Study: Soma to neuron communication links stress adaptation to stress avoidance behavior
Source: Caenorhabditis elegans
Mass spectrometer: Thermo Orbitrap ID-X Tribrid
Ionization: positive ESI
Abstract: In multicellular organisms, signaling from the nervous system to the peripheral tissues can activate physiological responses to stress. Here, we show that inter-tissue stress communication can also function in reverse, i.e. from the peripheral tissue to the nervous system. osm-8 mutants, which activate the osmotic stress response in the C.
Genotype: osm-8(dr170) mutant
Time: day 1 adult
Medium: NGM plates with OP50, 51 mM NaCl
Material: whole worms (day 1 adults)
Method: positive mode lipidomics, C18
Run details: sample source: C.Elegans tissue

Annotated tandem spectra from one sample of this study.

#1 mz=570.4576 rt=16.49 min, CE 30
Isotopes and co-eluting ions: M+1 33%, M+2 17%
507.4518 <17%>,
371.2301 <18%>,
177.1117 <21%> = C8H17O4+,
133.0864 <90%> = C6H13O3+,
117.9413 <18%>,
89.0596 <100%> = C4H9O2+
Assignment: Likely formula C29H60O9 ([M+NH4]+, ion C29H64NO9+). Likely class: Organooxygen compounds.
Chance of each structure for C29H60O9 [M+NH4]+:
  CCCCCCCCCCCC(C)OCCOCCOCCOCCOCCOCCOCCOCCO 0.26
  CCCCCCCCCCCCCOCCOCCOCCOCCOCCOCCOCCOCCO 0.14
  CCCCCCCCCCC(CC)OCCOCCOCCOCCOCCOCCOCCOCCO (in silico) 0.04
  CCCCCCC(CCCCCC)OCCOCCOCCOCCOCCOCCOCCOCCO (in silico) 0.03
  other 0.53

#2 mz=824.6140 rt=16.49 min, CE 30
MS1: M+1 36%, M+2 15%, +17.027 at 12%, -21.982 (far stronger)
811.4026 <29%>,
683.5964 <41%>,
641.5463 <42%> = C40H74NaO4+,
619.5649 <33%> = C40H75O4+,
560.5910 <27%>,
558.9521 <27%>,
451.5000 <32%>,
226.1223 <29%> = C15H16NO+,
184.0730 <29%>,
146.9819 <100%> = C2H5NaO4P+,
94.8662 <27%>
Assignment: The ion is C45H88NNaO8P+. Likely class: Glycerophospholipids. This ion alone may not settle the call.

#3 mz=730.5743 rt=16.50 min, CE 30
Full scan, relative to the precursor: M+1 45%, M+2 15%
392.2923 <20%> = C20H43NO4P+,
340.2924 <6%>,
339.2890 <100%> = C21H39O3+,
307.2999 <4%> = C21H39O+,
294.3153 <7%> = C20H40N+,
265.2523 <3%>,
247.2418 <2%>,
149.1323 <2%>,
135.1168 <4%> = C10H15+,
121.1009 <4%> = C9H13+,
111.1166 <2%>,
109.1009 <4%> = C8H13+,
97.1009 <5%> = C7H13+,
97.0647 <2%>,
95.0853 <6%> = C7H11+,
83.0855 <4%> = C6H11+,
81.0697 <5%> = C6H9+
Assignment: The ion is C41H81NO7P+. Likely class: Glycerophospholipids.

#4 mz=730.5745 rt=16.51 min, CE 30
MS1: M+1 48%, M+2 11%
393.2960 <14%>,
392.2924 <20%> = C20H43NO4P+,
341.2981 <2%>,
340.2926 <83%>,
339.2891 <100%> = C21H39O3+,
308.3015 <4%>,
307.2996 <4%> = C21H39O+,
295.3183 <6%>,
294.3153 <8%> = C20H40N+,
266.2560 <2%>,
265.2514 <4%> = C18H33O+,
149.1322 <4%>,
135.1167 <6%> = C10H15+,
123.1165 <3%>,
121.1008 <7%> = C9H13+,
111.1165 <3%>,
109.1009 <6%> = C8H13+,
107.0853 <3%>,
97.1009 <7%> = C7H13+,
97.0645 <3%>,
95.0853 <10%> = C7H11+,
93.0698 <3%>,
85.1011 <2%>,
83.0854 <7%> = C6H11+,
81.0698 <8%> = C6H9+
Assignment: The ion is C41H81NO7P+. Likely class: Glycerophospholipids.

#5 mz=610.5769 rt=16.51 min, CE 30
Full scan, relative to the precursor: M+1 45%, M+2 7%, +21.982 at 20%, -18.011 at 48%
592.5693 <5%>,
574.5574 <6%>,
562.5573 <6%>,
546.5487 <3%>,
448.7470 <2%>,
396.2606 <2%>,
342.3394 <4%>,
321.9504 <2%>,
268.2637 <16%> = C17H34NO+,
251.2580 <3%>,
250.2529 <100%> = C17H32N+,
250.2197 <5%>,
238.2533 <26%> = C16H32N+
Assignment: Lipid Cer 38:1;O3 (C38H75NO4, [M+H]+); chains and positions are not fixed.

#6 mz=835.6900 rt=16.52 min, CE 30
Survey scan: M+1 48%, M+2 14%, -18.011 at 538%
200.9069 <3%>,
185.0787 <4%>,
184.0732 <100%> = C5H15NO4P+,
120.8408 <3%>,
104.1073 <4%>
Assignment: The ion is C46H96N2O8P+.

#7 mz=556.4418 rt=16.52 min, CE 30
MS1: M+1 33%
371.2242 <31%>,
323.7661 <21%>,
206.0818 <21%>,
202.9121 <24%>,
177.1130 <26%>,
133.0860 <100%> = C6H13O3+,
101.9948 <21%>,
89.0598 <96%> = C4H9O2+,
88.1120 <35%>,
65.9398 <24%>
Assignment: The ion is C28H62NO9+. Likely class: Organooxygen compounds.

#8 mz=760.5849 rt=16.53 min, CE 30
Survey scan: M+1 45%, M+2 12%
620.5692 <9%>,
619.5657 <100%> = C40H75O4+,
308.2946 <3%>,
265.2523 <4%> = C18H33O+,
184.0730 <3%>,
135.1168 <2%>,
123.1166 <3%>,
121.1009 <3%>,
111.1166 <3%>,
109.1009 <6%> = C8H13+,
97.1010 <5%> = C7H13+,
95.0854 <9%> = C7H11+,
85.1011 <3%>,
83.0854 <5%> = C6H11+,
81.0698 <6%> = C6H9+
Assignment: [M+H]+ of PE 37:1, C42H82NO8P (rule-based lipid annotation).

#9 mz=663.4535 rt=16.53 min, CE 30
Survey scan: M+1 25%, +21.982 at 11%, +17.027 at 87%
663.4601 <5%> = C42H64O4P+ (precursor),
607.4998 <3%>,
607.3887 <19%> = C38H56O4P+,
552.3312 <3%>,
551.4318 <4%>,
551.3281 <60%> = C34H48O4P+,
496.2693 <7%>,
495.3583 <4%>,
495.2658 <100%> = C30H40O4P+,
439.2026 <22%> = C26H32O4P+,
383.1414 <5%>
Assignment: C42H63O4P, seen as [M+H]+. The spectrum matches Tris(2,4-di-tert-butylphenyl)phosphate, c1cc(C(C)(C)C)cc(C(C)(C)C)c1OP(=O)(Oc1ccc(C(C)(C)C)cc1C(C)(C)C)Oc1ccc(C(C)(C)C)cc1C(C)(C)C (MSI level 2). Compound class: Organic acids and derivatives / Organic phosphoric acids and derivatives.

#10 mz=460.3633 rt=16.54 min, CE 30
383.3170 <58%>,
217.8187 <23%>,
193.8072 <22%>,
159.0648 <100%> = C7H11O4+,
135.0797 <24%> = C9H11O+,
119.0857 <58%> = C9H11+,
118.8765 <23%>,
102.1274 <28%>,
88.1120 <59%>,
59.0604 <40%>
Assignment: The ion is C25H50NO6+. Likely class: Glycerolipids.

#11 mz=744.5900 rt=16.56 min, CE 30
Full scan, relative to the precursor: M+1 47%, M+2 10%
604.5825 <8%>,
603.5720 <100%> = C40H75O3+,
589.5475 <7%>,
554.9319 <6%>,
414.8922 <5%>,
406.3092 <16%> = C28H40NO+,
357.9893 <5%>,
337.7550 <6%>,
329.8871 <6%>,
307.2992 <25%> = C21H39O+,
306.2788 <13%> = C20H36NO+,
248.7867 <6%>,
141.8736 <5%>,
135.1168 <11%> = C10H15+,
123.1165 <9%> = C9H15+,
121.1009 <16%> = C9H13+,
111.1172 <15%> = C8H15+,
109.1013 <12%> = C8H13+,
97.1011 <32%> = C7H13+,
97.0647 <7%> = C6H9O+,
95.0856 <22%> = C7H11+,
85.1012 <53%> = C6H13+,
83.0853 <13%> = C6H11+,
81.0700 <11%> = C6H9+
Assignment: Tentative composition C42H83NO7P+.

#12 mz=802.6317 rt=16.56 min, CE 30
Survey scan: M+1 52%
250.2530 <2%>,
185.0767 <3%>,
184.0732 <100%> = C5H15NO4P+,
184.0518 <4%>,
86.0963 <3%>
Assignment: PC 37:1, C45H88NO8P, [M+H]+; phosphatidylcholine by its class-specific fragments. Only the total of carbons and double bonds is known.

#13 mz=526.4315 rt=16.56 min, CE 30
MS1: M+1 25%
327.2010 <38%> = C14H31O8+,
203.2546 <18%>,
177.1123 <34%>,
140.9833 <17%>,
133.0856 <100%>,
111.1168 <22%> = C8H15+,
97.1008 <29%> = C7H13+,
89.0594 <94%>,
59.0605 <19%>
Assignment: Likely formula C27H56O8 ([M+NH4]+, ion C27H60NO8+). Likely class: Organooxygen compounds.
Chance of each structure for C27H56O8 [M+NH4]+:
  CCCCCCCCCCCCCOCCOCCOCCOCCOCCOCCOCCO 0.19
  CCCCCCCCCCCC(C)OCCOCCOCCOCCOCCOCCOCCO (in silico) 0.10
  other 0.71

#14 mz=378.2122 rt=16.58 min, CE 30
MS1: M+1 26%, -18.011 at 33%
142.0983 <24%>,
141.0907 <22%> = C8H13O2+,
131.0704 <26%> = C6H11O3+,
125.0598 <14%> = C7H9O2+,
123.0801 <55%> = C8H11O+,
115.0751 <38%> = C6H11O2+,
113.0595 <51%> = C6H9O2+,
111.0801 <30%> = C7H11O+,
109.0647 <14%> = C7H9O+,
101.0594 <49%> = C5H9O2+,
99.0804 <15%> = C6H11O+,
99.0438 <96%> = C5H7O2+,
97.0646 <100%> = C6H9O+,
95.0853 <20%> = C7H11+,
89.0596 <15%> = C4H9O2+,
88.1120 <48%>,
87.0439 <21%> = C4H7O2+,
85.0646 <32%> = C5H9O+,
83.0490 <17%> = C5H7O+,
74.0963 <44%>,
71.0491 <25%> = C4H7O+,
69.0698 <16%> = C5H9+,
67.0543 <15%> = C5H7+,
60.0807 <18%>,
59.0602 <41%>,
59.0490 <30%> = C3H7O+,
57.0334 <43%> = C3H5O+,
55.0542 <28%> = C4H7+
Assignment: The ion is C17H32NO8+.

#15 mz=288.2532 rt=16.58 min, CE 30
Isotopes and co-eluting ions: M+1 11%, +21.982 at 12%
269.2402 <10%>,
227.1999 <29%> = C14H27O2+,
106.0860 <100%> = C4H12NO2+,
88.0755 <36%> = C4H10NO+
Assignment: [M+H]+ of C16H33NO3: Lauryl diethanolamide, CCCCCCCCCCCC(=O)N(CCO)CCO, or an isomer much like it. Likely class: Fatty Acyls.
Chance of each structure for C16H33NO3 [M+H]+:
  Lauryl diethanolamide, CCCCCCCCCCCC(=O)N(CCO)CCO 0.16
  other 0.84

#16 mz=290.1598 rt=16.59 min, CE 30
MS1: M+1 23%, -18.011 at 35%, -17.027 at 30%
227.1283 <35%> = C12H19O4+,
169.0864 <100%> = C9H13O3+,
127.0756 <34%> = C7H11O2+
Assignment: Likely formula C13H20O6 ([M+NH4]+, ion C13H24NO6+).

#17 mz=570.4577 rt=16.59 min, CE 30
334.2972 <13%>,
194.1325 <13%>,
177.1125 <26%> = C8H17O4+,
133.0856 <100%> = C6H13O3+,
89.0595 <87%> = C4H9O2+,
88.1129 <15%>
Assignment: Likely formula C29H60O9 ([M+NH4]+, ion C29H64NO9+). Likely class: Organooxygen compounds.
Chance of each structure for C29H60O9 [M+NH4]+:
  CCCCCCCCCCCC(C)OCCOCCOCCOCCOCCOCCOCCOCCO 0.26
  CCCCCCCCCCCCCOCCOCCOCCOCCOCCOCCOCCOCCO 0.14
  CCCCCCCCCCC(CC)OCCOCCOCCOCCOCCOCCOCCOCCO (in silico) 0.04
  CCCCCCC(CCCCCC)OCCOCCOCCOCCOCCOCCOCCOCCO (in silico) 0.03
  other 0.53

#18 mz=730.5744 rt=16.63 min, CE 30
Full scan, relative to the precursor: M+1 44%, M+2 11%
392.2922 <20%> = C20H43NO4P+,
340.2927 <5%>,
339.2891 <100%> = C21H39O3+,
307.2991 <4%> = C21H39O+,
294.3156 <7%> = C20H40N+,
265.2524 <4%>,
247.2413 <2%>,
149.1323 <2%>,
135.1167 <4%> = C10H15+,
121.1009 <4%> = C9H13+,
111.1165 <2%>,
109.1009 <4%> = C8H13+,
107.0854 <2%>,
97.1010 <5%> = C7H13+,
95.0853 <6%> = C7H11+,
83.0854 <4%> = C6H11+,
81.0698 <5%> = C6H9+
Assignment: The ion is C41H81NO7P+. Likely class: Glycerophospholipids.

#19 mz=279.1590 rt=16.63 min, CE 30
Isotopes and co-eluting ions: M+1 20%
149.0230 <100%> = C8H5O3+,
123.0802 <7%> = C8H11O+,
56.9766 <6%>
Assignment: The ion is C16H23O4+. Likely class: Benzene and substituted derivatives.
Chance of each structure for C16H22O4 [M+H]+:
  Dibutyl phthalate, CCCCOC(=O)c1ccccc1C(=O)OCCCC 0.26
  Diisobutyl phthalate, CC(C)COC(=O)c1ccccc1C(=O)OCC(C)C 0.05
  Octyl hydrogen phthalate, CCCCCCCCOC(=O)c1ccccc1C(=O)O 0.04
  other 0.65

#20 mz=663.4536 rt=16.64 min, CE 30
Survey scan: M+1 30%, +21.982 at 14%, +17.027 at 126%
608.3934 <3%>,
607.3895 <23%> = C38H56O4P+,
564.2569 <2%>,
552.3312 <4%>,
551.3285 <56%> = C34H48O4P+,
496.2715 <6%>,
495.3586 <4%>,
495.2663 <100%> = C30H40O4P+,
440.2008 <3%>,
439.2039 <30%> = C26H32O4P+,
383.1437 <5%>,
361.0919 <2%>
Assignment: Putatively Tris(2,4-di-tert-butylphenyl)phosphate (C42H63O4P, [M+H]+): CC(C)(C)c1ccc(OP(=O)(Oc2ccc(C(C)(C)C)cc2C(C)(C)C)Oc2ccc(C(C)(C)C)cc2C(C)(C)C)c(C(C)(C)C)c1. (Organic acids and derivatives / Organic phosphoric acids and derivatives)

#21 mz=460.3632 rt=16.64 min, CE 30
383.3157 <54%> = C23H43O4+,
159.0656 <88%> = C7H11O4+,
119.0857 <90%> = C9H11+,
102.1274 <41%>,
88.1118 <100%>,
59.0603 <65%>,
55.0265 <29%>
Assignment: The ion is C25H50NO6+.

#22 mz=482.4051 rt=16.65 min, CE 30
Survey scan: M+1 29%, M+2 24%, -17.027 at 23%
283.1744 <24%> = C12H27O7+,
177.1121 <25%>,
133.0855 <73%>,
102.1276 <18%>,
89.0595 <100%>
Assignment: Likely formula C25H52O7 ([M+NH4]+, ion C25H56NO7+). Likely class: Organooxygen compounds.
Chance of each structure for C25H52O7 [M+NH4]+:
  CCCCCCCCCCCCCOCCOCCOCCOCCOCCOCCO 0.28
  CCCCCCCCCCCC(C)OCCOCCOCCOCCOCCOCCO (in silico) 0.06
  other 0.66
